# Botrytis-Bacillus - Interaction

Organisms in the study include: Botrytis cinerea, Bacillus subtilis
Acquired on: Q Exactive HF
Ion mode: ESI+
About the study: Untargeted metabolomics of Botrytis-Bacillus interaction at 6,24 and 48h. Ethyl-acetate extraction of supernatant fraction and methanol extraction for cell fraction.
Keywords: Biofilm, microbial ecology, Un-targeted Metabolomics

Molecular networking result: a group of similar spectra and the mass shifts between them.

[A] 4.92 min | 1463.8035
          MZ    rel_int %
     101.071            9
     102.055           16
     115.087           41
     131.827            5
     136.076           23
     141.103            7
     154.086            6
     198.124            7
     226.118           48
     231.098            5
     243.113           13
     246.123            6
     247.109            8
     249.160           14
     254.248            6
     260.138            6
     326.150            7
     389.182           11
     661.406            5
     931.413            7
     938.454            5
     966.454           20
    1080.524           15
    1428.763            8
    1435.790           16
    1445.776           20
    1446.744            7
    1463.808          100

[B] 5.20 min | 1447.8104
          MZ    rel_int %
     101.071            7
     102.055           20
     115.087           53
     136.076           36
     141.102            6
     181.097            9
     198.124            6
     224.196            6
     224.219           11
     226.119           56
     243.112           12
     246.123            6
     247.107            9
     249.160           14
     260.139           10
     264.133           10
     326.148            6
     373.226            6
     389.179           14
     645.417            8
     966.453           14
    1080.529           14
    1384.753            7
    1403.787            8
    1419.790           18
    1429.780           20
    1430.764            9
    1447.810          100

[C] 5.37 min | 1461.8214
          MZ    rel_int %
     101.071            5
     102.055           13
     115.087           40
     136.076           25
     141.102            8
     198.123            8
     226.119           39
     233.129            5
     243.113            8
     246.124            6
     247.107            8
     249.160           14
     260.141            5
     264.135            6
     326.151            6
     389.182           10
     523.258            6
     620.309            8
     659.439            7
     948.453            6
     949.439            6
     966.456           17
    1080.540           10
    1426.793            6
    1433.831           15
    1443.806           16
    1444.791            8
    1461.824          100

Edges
A - B: 15.993 (+O)
C - B: 14.011 (+CH2)

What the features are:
A: Plipistatin, C72H110N12O20, [M+H]+, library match (level 2). SMILES CCCCCCCCCCCCCC(O)CC(=O)NC(CCC(=O)O)C(=O)NC(CCCN)C(=O)NC1Cc2ccc(cc2)OC(=O)C(C(C)CC)NC(=O)C(Cc2ccc(O)cc2)NC(=O)C(CCC(N)=O)NC(=O)C2CCCN2C(=O)C(C)NC(=O)C(CCC(=O)O)NC(=O)C(C(C)O)NC1=O Branching and double-bond position are not determined by this spectrum.
B: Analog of Plipistatin (CCCCCCCCCCCCCC(O)CC(=O)NC(CCC(=O)O)C(=O)NC(CCCN)C(=O)NC1Cc2ccc(cc2)OC(=O)C(C(C)CC)NC(=O)C(Cc2ccc(O)cc2)NC(=O)C(CCC(N)=O)NC(=O)C2CCCN2C(=O)C(C)NC(=O)C(CCC(=O)O)NC(=O)C(C(C)O)NC1=O); mass difference -15.9949, -O. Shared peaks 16, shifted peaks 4. Formula C72H110N12O19, [M+H]+. Likely change: one oxygen fewer (a deoxy form). The scaffold is a hypothesis.
C: Likely formula C73H112N12O19 ([M+H]+, ion C73H113N12O19+).
